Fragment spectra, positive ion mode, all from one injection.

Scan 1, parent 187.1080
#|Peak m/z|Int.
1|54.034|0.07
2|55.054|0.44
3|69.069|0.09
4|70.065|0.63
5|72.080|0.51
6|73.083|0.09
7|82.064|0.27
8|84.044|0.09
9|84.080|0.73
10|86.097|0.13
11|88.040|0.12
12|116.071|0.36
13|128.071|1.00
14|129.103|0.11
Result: Composition C8H15N2O3+; not identified further. Eluted at 1.8 min.

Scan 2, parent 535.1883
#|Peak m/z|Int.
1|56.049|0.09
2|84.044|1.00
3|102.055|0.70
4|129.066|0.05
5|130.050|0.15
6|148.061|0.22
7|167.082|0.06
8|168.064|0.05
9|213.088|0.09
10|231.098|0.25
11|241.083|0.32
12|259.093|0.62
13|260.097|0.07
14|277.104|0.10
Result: Main product ions: 102.055 C4H8NO2+, 84.044 C4H6NO+. C20H31N4O13+; most likely C20H30N4O13 as [M+H]+. No structure assigned. Eluted at 1.8 min.
Candidates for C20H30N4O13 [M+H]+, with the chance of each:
- NC(CCC(=O)O)C(=O)NC(CCC(=O)O)C(=O)NC(CCC(=O)O)C(=O)NC(CCC(=O)O)C(=O)O (in silico), p=0.12
- NC(CCC(=O)NC(CCC(=O)O)C(=O)NC(CCC(=O)NC(CCC(=O)O)C(=O)O)C(=O)O)C(=O)O, p=0.06
- NC(CCC(=O)O)C(=O)NC(CCC(=O)NC(CCC(=O)NC(CCC(=O)O)C(=O)O)C(=O)O)C(=O)O, p=0.03
- other, p=0.79

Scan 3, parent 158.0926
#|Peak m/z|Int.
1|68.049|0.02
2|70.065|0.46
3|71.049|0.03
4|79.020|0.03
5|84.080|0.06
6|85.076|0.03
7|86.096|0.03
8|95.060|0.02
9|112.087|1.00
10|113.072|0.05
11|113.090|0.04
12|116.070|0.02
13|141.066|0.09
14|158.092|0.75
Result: Main product ions: 141.066 C6H9N2O2+, 112.087 C5H10N3+, 84.080 C5H10N+, 70.065 C4H8N+. C6H12N3O2+; most likely C6H11N3O2 as [M+H]+. No structure assigned. Likely class: Carboxylic acids and derivatives. Eluted at 1.8 min.
Candidates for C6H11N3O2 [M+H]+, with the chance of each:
- 2-amino-5-(cyanoamino)pentanoic acid, N#CNCCCC(N)C(=O)O, p=0.30
- NC1=NCCCC(C(=O)O)N1, p=0.23
- 2-amino-2-(propyliminomethylimino)acetic acid, CCCN=CN=C(N)C(=O)O, p=0.04
- other, p=0.43

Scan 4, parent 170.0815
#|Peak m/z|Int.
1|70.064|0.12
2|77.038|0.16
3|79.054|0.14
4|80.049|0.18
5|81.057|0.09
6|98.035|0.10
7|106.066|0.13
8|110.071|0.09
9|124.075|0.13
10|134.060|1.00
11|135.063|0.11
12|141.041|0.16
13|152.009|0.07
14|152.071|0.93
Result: C8H12NO3+; most likely C8H11NO3 as [M+H]+. No structure assigned. Eluted at 1.8 min.
Candidates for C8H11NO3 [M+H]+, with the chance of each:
- pyridoxine, Cc1ncc(CO)c(CO)c1O, p=0.49
- 5,6-bis(hydroxymethyl)-2-methylpyridin-3-ol, Cc1nc(CO)c(CO)cc1O, p=0.08
- 2,5-bis(hydroxymethyl)-4-methylpyridin-3-ol, Cc1c(CO)cnc(CO)c1O, p=0.04
- 3,5-bis(hydroxymethyl)-6-methyl-1H-pyridin-2-one, Cc1[nH]c(=O)c(CO)cc1CO, p=0.04
- [4,5-bis(hydroxymethyl)-3-pyridinyl]methanol, OCc1cncc(CO)c1CO, p=0.04
- other, p=0.31

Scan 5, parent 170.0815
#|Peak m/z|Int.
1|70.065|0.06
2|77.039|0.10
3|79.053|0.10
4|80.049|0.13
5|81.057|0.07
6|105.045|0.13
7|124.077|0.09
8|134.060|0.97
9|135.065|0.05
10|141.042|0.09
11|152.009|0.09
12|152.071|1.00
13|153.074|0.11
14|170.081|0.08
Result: Main product ions: 152.071 C8H10NO2+, 134.060 C8H8NO+, 80.049 C5H6N+. C8H12NO3+; most likely C8H11NO3 as [M+H]+. No structure assigned. Eluted at 1.8 min.
Candidates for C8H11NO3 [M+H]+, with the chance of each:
- pyridoxine, Cc1ncc(CO)c(CO)c1O, p=0.49
- 5,6-bis(hydroxymethyl)-2-methylpyridin-3-ol, Cc1nc(CO)c(CO)cc1O, p=0.08
- 2,5-bis(hydroxymethyl)-4-methylpyridin-3-ol, Cc1c(CO)cnc(CO)c1O, p=0.04
- 3,5-bis(hydroxymethyl)-6-methyl-1H-pyridin-2-one, Cc1[nH]c(=O)c(CO)cc1CO, p=0.04
- [4,5-bis(hydroxymethyl)-3-pyridinyl]methanol, OCc1cncc(CO)c1CO, p=0.04
- other, p=0.31

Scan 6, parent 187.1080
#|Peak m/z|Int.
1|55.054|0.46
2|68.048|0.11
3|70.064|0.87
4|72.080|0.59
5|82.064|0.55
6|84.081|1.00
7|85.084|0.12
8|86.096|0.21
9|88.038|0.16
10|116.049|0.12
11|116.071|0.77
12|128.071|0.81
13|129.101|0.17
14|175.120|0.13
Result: Assigned ions: 84.081 C5H10N+, 70.064 C4H8N+. Composition C8H15N2O3+; not identified further. Eluted at 1.8 min.

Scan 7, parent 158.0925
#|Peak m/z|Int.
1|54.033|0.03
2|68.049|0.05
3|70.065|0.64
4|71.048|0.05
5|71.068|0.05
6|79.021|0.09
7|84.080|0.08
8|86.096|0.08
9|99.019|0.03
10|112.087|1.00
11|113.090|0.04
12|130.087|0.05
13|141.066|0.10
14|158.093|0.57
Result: Fragment formulas: 112.087 C5H10N3+, 70.065 C4H8N+. C6H12N3O2+; most likely C6H11N3O2 as [M+H]+. No structure assigned. Likely class: Carboxylic acids and derivatives. Eluted at 1.8 min.
Candidates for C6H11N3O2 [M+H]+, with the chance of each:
- 2-amino-5-(cyanoamino)pentanoic acid, N#CNCCCC(N)C(=O)O, p=0.30
- NC1=NCCCC(C(=O)O)N1, p=0.23
- 2-amino-2-(propyliminomethylimino)acetic acid, CCCN=CN=C(N)C(=O)O, p=0.04
- other, p=0.43

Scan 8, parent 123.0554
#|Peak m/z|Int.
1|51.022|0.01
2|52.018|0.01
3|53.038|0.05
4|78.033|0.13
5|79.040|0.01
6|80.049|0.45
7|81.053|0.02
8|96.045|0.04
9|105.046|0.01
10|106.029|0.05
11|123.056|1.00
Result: Neutral formula C6H6N2O ([M+H]+); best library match Nicotinamide, SMILES N=C(O)c1cccnc1. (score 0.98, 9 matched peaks). Eluted at 1.8 min.

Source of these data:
Species: Pseudomonas aeruginosa
MS platform: timsTOF Pro
Run details: material: bacterial cell pellet; medium: LB medium; method: reversed-phase C18 LC-MS, ESI positive, timsTOF Pro; time: grown to OD600 about 2; strain: isolate F2166; extract: methanol
Study: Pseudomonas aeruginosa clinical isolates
